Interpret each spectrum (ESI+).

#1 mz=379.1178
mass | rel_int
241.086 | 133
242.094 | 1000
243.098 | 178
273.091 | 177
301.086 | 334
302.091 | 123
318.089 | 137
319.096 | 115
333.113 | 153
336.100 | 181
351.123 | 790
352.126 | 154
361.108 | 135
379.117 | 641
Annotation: C22H19O6+; most likely C22H18O6 as [M+H]+. No structure assigned. Confidence 0.99. tR 971 s.
Assigned peaks: 241.086 = C15H13O3+; 242.094 = C15H14O3+•; 273.091 = C19H13O2+; 333.113 = C21H17O4+ loss of CH2O2; 351.123 = C21H19O5+ loss of CO; 361.108 = C22H17O5+ loss of H2O; 379.117 = C22H19O6+ (precursor)

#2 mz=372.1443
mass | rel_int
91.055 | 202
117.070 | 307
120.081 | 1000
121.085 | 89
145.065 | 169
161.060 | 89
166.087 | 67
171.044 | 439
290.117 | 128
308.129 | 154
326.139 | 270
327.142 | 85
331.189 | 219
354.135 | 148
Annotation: C20H22NO6+; most likely C20H21NO6 as [M+H]+. No structure assigned. Likely class: Carboxylic acids and derivatives. Confidence 1.00. tR 975 s.
Assigned peaks: 91.055 = C7H7+; 117.070 = C9H9+; 120.081 = C8H10N+; 145.065 = C10H9O+; 161.060 = C10H9O2+; 166.087 = C9H12NO2+; 171.044 = C11H7O2+; 308.129 = C19H18NO3+ loss of CH2O2 + H2O; 326.139 = C19H20NO4+ loss of CH2O2; 354.135 = C20H20NO5+ loss of H2O

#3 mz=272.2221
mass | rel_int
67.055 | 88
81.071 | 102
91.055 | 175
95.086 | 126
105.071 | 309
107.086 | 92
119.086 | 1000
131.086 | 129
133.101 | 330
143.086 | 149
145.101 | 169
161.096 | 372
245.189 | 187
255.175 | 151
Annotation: C15H30NO3+; most likely C15H26O3 as [M+NH4]+. No structure assigned. Confidence 0.80. tR 976 s.
Assigned peaks: 67.055 = C5H7+; 81.071 = C6H9+; 91.055 = C7H7+; 95.086 = C7H11+; 105.071 = C8H9+; 107.086 = C8H11+; 119.086 = C9H11+; 131.086 = C10H11+; 133.101 = C10H13+; 143.086 = C11H11+; 145.101 = C11H13+

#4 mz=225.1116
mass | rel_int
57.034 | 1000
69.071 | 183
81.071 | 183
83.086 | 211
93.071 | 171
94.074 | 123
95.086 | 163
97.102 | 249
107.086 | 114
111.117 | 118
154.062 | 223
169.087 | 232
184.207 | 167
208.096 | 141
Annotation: C12H17O4+; most likely C12H16O4 as [M+H]+. No structure assigned. Confidence 0.99. tR 976 s.
Assigned peaks: 57.034 = C3H5O+; 69.071 = C5H9+; 81.071 = C6H9+; 83.086 = C6H11+; 93.071 = C7H9+; 95.086 = C7H11+; 97.102 = C7H13+; 107.086 = C8H11+; 111.117 = C8H15+; 154.062 = C8H10O3+•; 169.087 = C9H13O3+ loss of C3H4O

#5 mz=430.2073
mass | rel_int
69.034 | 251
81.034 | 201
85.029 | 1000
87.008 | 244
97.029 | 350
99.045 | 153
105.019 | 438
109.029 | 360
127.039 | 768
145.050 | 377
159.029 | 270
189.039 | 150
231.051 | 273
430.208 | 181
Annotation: C20H32NO9+; most likely C20H28O9 as [M+NH4]+. No structure assigned. Confidence 0.99. tR 981 s.
Assigned peaks: 69.034 = C4H5O+; 81.034 = C5H5O+; 85.029 = C4H5O2+; 87.008 = C3H3O3+; 97.029 = C5H5O2+; 99.045 = C5H7O2+; 105.019 = C3H5O4+; 109.029 = C6H5O2+; 127.039 = C6H7O3+; 145.050 = C6H9O4+; 159.029 = C6H7O5+; 189.039 = C7H9O6+; 231.051 = C9H11O7+; 430.208 = C20H32NO9+ (precursor)

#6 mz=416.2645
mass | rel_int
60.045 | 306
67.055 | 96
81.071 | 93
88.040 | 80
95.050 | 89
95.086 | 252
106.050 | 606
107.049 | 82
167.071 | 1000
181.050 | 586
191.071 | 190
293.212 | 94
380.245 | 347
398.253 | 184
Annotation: C21H38NO7+; most likely C21H37NO7 as [M+H]+. No structure assigned. Confidence 0.94. tR 982 s.
Assigned peaks: 60.045 = C2H6NO+; 67.055 = C5H7+; 81.071 = C6H9+; 88.040 = C3H6NO2+; 95.050 = C6H7O+; 95.086 = C7H11+; 106.050 = C3H8NO3+; 107.049 = C7H7O+; 167.071 = C9H11O3+; 181.050 = C9H9O4+; 191.071 = C11H11O3+; 293.212 = C18H29O3+; 380.245 = C21H34NO5+ loss of 2 H2O

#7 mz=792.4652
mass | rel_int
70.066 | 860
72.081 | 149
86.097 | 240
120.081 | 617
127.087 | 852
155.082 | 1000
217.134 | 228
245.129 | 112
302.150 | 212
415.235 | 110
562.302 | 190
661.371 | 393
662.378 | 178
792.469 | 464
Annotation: C42H62N7O8+; most likely C42H61N7O8 as [M+H]+. No structure assigned. Confidence 0.98. tR 983 s.
Assigned peaks: 70.066 = C4H8N+; 72.081 = C4H10N+; 86.097 = C5H12N+; 120.081 = C8H10N+; 127.087 = C6H11N2O+; 155.082 = C7H11N2O2+; 217.134 = C13H17N2O+; 245.129 = C14H17N2O2+; 302.150 = C16H20N3O3+; 792.469 = C42H62N7O8+ (precursor)

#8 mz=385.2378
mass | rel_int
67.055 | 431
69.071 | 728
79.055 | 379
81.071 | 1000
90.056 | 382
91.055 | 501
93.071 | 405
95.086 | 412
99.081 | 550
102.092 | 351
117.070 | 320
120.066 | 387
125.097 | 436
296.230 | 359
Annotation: Ion formula C24H33O4+; adduct and structure open. Confidence 0.93. tR 983 s.
Assigned peaks: 67.055 = C5H7+; 69.071 = C5H9+; 79.055 = C6H7+; 81.071 = C6H9+; 91.055 = C7H7+; 93.071 = C7H9+; 95.086 = C7H11+; 99.081 = C6H11O+; 117.070 = C9H9+; 125.097 = C8H13O+

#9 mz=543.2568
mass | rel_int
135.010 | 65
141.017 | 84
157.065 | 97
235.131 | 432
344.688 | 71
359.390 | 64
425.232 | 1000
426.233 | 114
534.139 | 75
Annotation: Ion formula C28H40NaO9+; adduct and structure open. Confidence 0.97. tR 984 s.
Assigned peaks: 141.017 = C4H6NaO4+; 157.065 = C11H9O+; 235.131 = C12H20NaO3+; 425.232 = C24H34NaO5+

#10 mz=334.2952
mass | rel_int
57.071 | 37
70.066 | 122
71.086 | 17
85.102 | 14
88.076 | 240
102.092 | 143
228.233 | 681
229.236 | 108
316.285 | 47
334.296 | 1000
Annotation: C18H40NO4+; most likely C18H39NO4 as [M+H]+. No structure assigned. Confidence 0.96. tR 985 s.
Candidates for C18H39NO4 [M+H]+, with the chance of each: 0.17 CCCCCCCCCCN(CCO)CCOCCOCCO (in silico); 0.83 other
Assigned peaks: 57.071 = C4H9+; 70.066 = C4H8N+; 88.076 = C4H10NO+; 102.092 = C5H12NO+; 228.233 = C14H30NO+; 316.285 = C18H38NO3+ loss of H2O; 334.296 = C18H40NO4+ (precursor)

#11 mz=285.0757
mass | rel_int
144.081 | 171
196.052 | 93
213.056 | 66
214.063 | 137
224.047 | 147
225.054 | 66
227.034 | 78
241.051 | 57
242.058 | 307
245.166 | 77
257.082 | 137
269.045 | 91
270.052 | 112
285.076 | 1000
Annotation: C16H13O5+; most likely C16H12O5 as [M+H]+. No structure assigned. Confidence 0.95. tR 985 s.
Assigned peaks: 196.052 = C13H8O2+•; 213.056 = C13H9O3+ loss of C3H4O2; 214.063 = C13H10O3+•; 224.047 = C14H8O3+•; 227.034 = C13H7O4+ loss of C3H6O; 241.051 = C14H9O4+ loss of C2H4O; 242.058 = C14H10O4+•; 257.082 = C15H13O4+ loss of CO; 269.045 = C15H9O5+ loss of CH4; 285.076 = C16H13O5+ (precursor)

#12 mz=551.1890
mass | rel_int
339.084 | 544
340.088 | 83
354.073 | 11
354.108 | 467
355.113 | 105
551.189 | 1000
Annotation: C28H32NaO10+; most likely C28H32O10 as [M+Na]+. No structure assigned. Confidence 0.99. tR 986 s.
Candidates for C28H32O10 [M+Na]+, with the chance of each: 0.14 COc1cc(C(O)C(CO)Oc2c(OC)cc(C=Cc3cc(OC)c(O)c(OC)c3)cc2OC)ccc1O (in silico); 0.09 COc1ccc2c(c1)C(CO)C(c1cc(OC)c(OC(CO)C(O)c3ccc(O)c(OC)c3)c(OC)c1)O2; 0.77 other
Assigned peaks: 339.084 = C17H16NaO6+; 354.108 = C18H19NaO6+•; 551.189 = C28H32NaO10+ (precursor)

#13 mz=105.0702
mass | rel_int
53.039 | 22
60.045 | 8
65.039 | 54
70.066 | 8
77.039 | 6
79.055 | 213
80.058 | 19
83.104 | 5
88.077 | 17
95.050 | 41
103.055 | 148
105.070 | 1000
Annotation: Ion formula C8H9+; adduct and structure open. Confidence 1.00. tR 986 s.
Assigned peaks: 53.039 = C4H5+ loss of C4H4; 65.039 = C5H5+ loss of C3H4; 79.055 = C6H7+ loss of C2H2; 105.070 = C8H9+ (precursor)

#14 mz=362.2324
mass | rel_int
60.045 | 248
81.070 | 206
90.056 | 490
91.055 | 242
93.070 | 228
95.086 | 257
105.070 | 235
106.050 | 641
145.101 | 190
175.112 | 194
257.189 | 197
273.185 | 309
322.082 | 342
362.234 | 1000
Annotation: Ion formula C21H32NO4+; adduct and structure open. Confidence 0.99. tR 988 s.
Assigned peaks: 60.045 = C2H6NO+; 81.070 = C6H9+; 90.056 = C3H8NO2+; 91.055 = C7H7+; 93.070 = C7H9+; 95.086 = C7H11+; 105.070 = C8H9+; 106.050 = C3H8NO3+; 145.101 = C11H13+; 175.112 = C12H15O+; 273.185 = C18H25O2+ loss of C3H7NO2; 362.234 = C21H32NO4+ (precursor)

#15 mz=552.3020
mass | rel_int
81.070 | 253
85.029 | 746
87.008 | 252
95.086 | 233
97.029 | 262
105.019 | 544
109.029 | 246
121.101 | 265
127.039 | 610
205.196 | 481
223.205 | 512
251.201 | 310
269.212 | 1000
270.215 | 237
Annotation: C25H46NO12+; most likely C25H42O12 as [M+NH4]+. No structure assigned. Confidence 0.99. tR 990 s.
Assigned peaks: 81.070 = C6H9+; 85.029 = C4H5O2+; 87.008 = C3H3O3+; 95.086 = C7H11+; 97.029 = C5H5O2+; 105.019 = C3H5O4+; 109.029 = C6H5O2+; 121.101 = C9H13+; 127.039 = C6H7O3+; 205.196 = C15H25+; 251.201 = C16H27O2+; 269.212 = C16H29O3+

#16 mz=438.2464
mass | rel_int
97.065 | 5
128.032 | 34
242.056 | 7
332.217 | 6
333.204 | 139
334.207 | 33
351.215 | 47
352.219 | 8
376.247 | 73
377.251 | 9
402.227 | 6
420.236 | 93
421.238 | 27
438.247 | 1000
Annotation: C21H37NNaO7+; most likely C21H37NO7 as [M+Na]+. No structure assigned. Confidence 0.99. tR 995 s.
Assigned peaks: 128.032 = C3H7NNaO3+; 333.204 = C18H30NaO4+; 351.215 = C18H32NaO5+ loss of C3H5NO2; 376.247 = C20H35NNaO4+ loss of CH2O3; 438.247 = C21H37NNaO7+ (precursor)

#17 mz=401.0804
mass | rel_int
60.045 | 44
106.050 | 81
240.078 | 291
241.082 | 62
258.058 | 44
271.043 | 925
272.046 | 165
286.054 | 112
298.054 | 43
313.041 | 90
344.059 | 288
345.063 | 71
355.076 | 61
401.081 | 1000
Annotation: Unassigned. tR 998 s.

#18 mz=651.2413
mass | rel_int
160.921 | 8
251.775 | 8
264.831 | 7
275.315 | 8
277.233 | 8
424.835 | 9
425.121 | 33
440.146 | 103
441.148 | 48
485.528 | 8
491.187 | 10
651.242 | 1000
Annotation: Unassigned. tR 999 s.

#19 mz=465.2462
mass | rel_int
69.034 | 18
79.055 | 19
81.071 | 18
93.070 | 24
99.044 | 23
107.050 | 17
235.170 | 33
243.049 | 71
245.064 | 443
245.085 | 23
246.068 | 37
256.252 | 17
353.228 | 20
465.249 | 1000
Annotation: C23H38NaO8+; most likely C23H38O8 as [M+Na]+. No structure assigned. Confidence 0.95. tR 1002 s.
Assigned peaks: 69.034 = C4H5O+; 79.055 = C6H7+; 81.071 = C6H9+; 93.070 = C7H9+; 99.044 = C5H7O2+; 235.170 = C15H23O2+; 243.049 = C8H12NaO7+; 245.064 = C8H14NaO7+; 465.249 = C23H38NaO8+ (precursor)

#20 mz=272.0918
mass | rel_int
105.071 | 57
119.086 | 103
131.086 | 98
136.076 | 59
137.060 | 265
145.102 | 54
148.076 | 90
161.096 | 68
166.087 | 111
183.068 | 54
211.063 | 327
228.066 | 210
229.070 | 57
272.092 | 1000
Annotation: C15H14NO4+; most likely C15H13NO4 as [M+H]+. No structure assigned. Confidence 0.99. tR 1003 s.
Assigned peaks: 105.071 = C8H9+; 119.086 = C9H11+; 131.086 = C10H11+; 136.076 = C8H10NO+; 137.060 = C8H9O2+; 148.076 = C9H10NO+; 183.068 = C12H9NO+•; 211.063 = C13H9NO2+•; 228.066 = C13H10NO3+ loss of C2H4O; 272.092 = C15H14NO4+ (precursor)

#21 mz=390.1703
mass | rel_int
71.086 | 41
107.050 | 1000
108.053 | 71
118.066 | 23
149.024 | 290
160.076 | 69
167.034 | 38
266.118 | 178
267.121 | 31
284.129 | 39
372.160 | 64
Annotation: Ion formula probably C24H24NO4+. Confidence 0.64. tR 1005 s.
Assigned peaks: 71.086 = C5H11+; 107.050 = C7H7O+; 149.024 = C8H5O3+; 160.076 = C10H10NO+; 266.118 = C17H16NO2+; 372.160 = C24H22NO3+ loss of H2O

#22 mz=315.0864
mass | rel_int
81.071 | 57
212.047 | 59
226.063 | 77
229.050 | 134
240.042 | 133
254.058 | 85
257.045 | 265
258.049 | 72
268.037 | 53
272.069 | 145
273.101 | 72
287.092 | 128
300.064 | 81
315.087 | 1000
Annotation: Ion formula C17H15O6+; adduct and structure open. Possibly formed in the source. Confidence 1.00. tR 1006 s.
Assigned peaks: 81.071 = C6H9+; 226.063 = C14H10O3+•; 229.050 = C13H9O4+ loss of C4H6O2; 240.042 = C14H8O4+•; 254.058 = C15H10O4+•; 257.045 = C14H9O5+ loss of C3H6O; 272.069 = C15H12O5+•; 287.092 = C16H15O5+ loss of CO; 300.064 = C16H12O6+•; 315.087 = C17H15O6+ (precursor)

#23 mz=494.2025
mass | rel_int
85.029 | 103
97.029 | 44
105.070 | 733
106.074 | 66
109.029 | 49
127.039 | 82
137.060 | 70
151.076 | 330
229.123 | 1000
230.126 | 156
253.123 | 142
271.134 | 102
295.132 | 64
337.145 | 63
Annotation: C24H32NO10+; most likely C24H28O10 as [M+NH4]+. No structure assigned. Confidence 0.99. tR 1008 s.
Assigned peaks: 85.029 = C4H5O2+; 97.029 = C5H5O2+; 105.070 = C8H9+; 109.029 = C6H5O2+; 127.039 = C6H7O3+; 137.060 = C8H9O2+; 151.076 = C9H11O2+; 229.123 = C15H17O2+; 253.123 = C17H17O2+; 271.134 = C17H19O3+; 337.145 = C21H21O4+

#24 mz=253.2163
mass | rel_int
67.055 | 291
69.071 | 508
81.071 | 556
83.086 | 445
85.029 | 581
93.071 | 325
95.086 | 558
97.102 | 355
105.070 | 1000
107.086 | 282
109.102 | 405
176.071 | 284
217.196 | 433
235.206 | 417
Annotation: Formula only (level 4): ion C16H29O2+; adduct uncertain. tR 1009 s.
Assigned peaks: 67.055 = C5H7+; 69.071 = C5H9+; 81.071 = C6H9+; 83.086 = C6H11+; 85.029 = C4H5O2+; 93.071 = C7H9+; 95.086 = C7H11+; 97.102 = C7H13+; 105.070 = C8H9+; 107.086 = C8H11+; 109.102 = C8H13+; 217.196 = C16H25+ loss of 2 H2O; 235.206 = C16H27O+ loss of H2O

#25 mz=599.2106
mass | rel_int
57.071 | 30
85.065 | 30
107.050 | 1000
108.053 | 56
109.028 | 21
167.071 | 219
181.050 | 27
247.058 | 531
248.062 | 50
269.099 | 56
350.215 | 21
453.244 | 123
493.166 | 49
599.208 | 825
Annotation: Unassigned. tR 1014 s.

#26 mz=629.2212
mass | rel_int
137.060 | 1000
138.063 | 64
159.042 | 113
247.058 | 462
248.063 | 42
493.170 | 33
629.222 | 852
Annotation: C30H38NaO13+; most likely C30H38O13 as [M+Na]+. No structure assigned. Confidence 0.98. tR 1016 s.
Assigned peaks: 137.060 = C8H9O2+; 159.042 = C8H8NaO2+; 247.058 = C11H12NaO5+; 629.222 = C30H38NaO13+ (precursor)

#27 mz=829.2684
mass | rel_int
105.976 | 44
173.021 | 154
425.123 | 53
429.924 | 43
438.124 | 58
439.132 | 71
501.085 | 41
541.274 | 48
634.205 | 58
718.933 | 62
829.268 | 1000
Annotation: No confident match or formula. tR 1017 s.

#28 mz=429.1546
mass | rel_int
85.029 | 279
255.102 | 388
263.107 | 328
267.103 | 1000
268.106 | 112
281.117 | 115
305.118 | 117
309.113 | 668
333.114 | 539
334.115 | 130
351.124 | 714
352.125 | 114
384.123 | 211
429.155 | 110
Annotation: Ion formula C23H25O8+; adduct and structure open. Confidence 0.94. tR 1018 s.
Assigned peaks: 85.029 = C4H5O2+; 255.102 = C16H15O3+; 263.107 = C18H15O2+; 267.103 = C17H15O3+; 305.118 = C20H17O3+; 309.113 = C19H17O4+; 333.114 = C21H17O4+ loss of C2H8O4; 351.124 = C21H19O5+ loss of C2H6O3; 384.123 = C21H20O7+•; 429.155 = C23H25O8+ (precursor)

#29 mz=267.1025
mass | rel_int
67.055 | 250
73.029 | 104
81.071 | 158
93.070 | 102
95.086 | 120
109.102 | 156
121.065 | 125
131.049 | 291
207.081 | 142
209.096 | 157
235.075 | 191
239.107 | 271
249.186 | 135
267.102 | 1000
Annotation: Ion formula C17H15O3+; adduct and structure open. Confidence 0.98. tR 1018 s.
Assigned peaks: 67.055 = C5H7+; 73.029 = C3H5O2+; 81.071 = C6H9+; 93.070 = C7H9+; 121.065 = C8H9O+; 131.049 = C9H7O+; 207.081 = C15H11O+ loss of C2H4O2; 209.096 = C15H13O+ loss of C2H2O2; 235.075 = C16H11O2+ loss of CH4O; 239.107 = C16H15O2+ loss of CO; 267.102 = C17H15O3+ (precursor)

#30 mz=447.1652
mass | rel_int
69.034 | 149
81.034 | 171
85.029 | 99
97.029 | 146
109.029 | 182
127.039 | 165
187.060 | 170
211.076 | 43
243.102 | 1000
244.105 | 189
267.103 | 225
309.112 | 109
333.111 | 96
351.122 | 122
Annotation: C23H27O9+; most likely C23H26O9 as [M+H]+. No structure assigned. Confidence 0.99. tR 1020 s.
Assigned peaks: 69.034 = C4H5O+; 81.034 = C5H5O+; 85.029 = C4H5O2+; 97.029 = C5H5O2+; 109.029 = C6H5O2+; 127.039 = C6H7O3+; 187.060 = C8H11O5+; 211.076 = C14H11O2+; 243.102 = C15H15O3+; 267.103 = C17H15O3+

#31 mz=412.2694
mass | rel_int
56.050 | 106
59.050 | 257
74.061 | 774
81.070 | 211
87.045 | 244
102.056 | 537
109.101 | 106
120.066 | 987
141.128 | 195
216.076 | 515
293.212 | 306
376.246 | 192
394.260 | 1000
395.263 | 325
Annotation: C22H38NO6+; most likely C22H37NO6 as [M+H]+. No structure assigned. Confidence 0.82. tR 1022 s.
Assigned peaks: 56.050 = C3H6N+; 59.050 = C3H7O+; 74.061 = C3H8NO+; 81.070 = C6H9+; 87.045 = C4H7O2+; 102.056 = C4H8NO2+; 109.101 = C8H13+; 120.066 = C4H10NO3+; 141.128 = C9H17O+; 293.212 = C18H29O3+; 394.260 = C22H36NO5+ loss of H2O

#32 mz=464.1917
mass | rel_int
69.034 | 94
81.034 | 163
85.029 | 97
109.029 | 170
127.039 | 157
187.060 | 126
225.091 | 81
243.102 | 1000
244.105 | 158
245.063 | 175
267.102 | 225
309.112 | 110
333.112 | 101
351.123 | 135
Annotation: C23H30NO9+; most likely C23H26O9 as [M+NH4]+. No structure assigned. Confidence 1.00. tR 1023 s.
Assigned peaks: 69.034 = C4H5O+; 81.034 = C5H5O+; 85.029 = C4H5O2+; 109.029 = C6H5O2+; 127.039 = C6H7O3+; 187.060 = C8H11O5+; 225.091 = C15H13O2+; 243.102 = C15H15O3+; 267.102 = C17H15O3+

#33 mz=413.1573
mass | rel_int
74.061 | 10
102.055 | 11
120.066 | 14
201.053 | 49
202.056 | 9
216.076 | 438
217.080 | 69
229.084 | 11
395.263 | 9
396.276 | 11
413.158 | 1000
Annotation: C21H26NaO7+; most likely C21H26O7 as [M+Na]+. No structure assigned. Confidence 0.97. tR 1025 s.
Candidates for C21H26O7 [M+Na]+, with the chance of each: 0.07 C=CCc1cc(OC)c(OC(CO)C(O)c2ccc(O)c(OC)c2)c(OC)c1 (in silico); 0.06 C=CCc1cc(OC)c(OC(C)C(O)c2cc(O)c(O)c(OC)c2)c(OC)c1 (in silico); 0.87 other
Assigned peaks: 201.053 = C10H10NaO3+; 216.076 = C11H13NaO3+•; 413.158 = C21H26NaO7+ (precursor)

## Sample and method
Organism or sample type: Cyrtopodium glutiniferum
Mass spectrometer: Q Exactive Plus
Preparation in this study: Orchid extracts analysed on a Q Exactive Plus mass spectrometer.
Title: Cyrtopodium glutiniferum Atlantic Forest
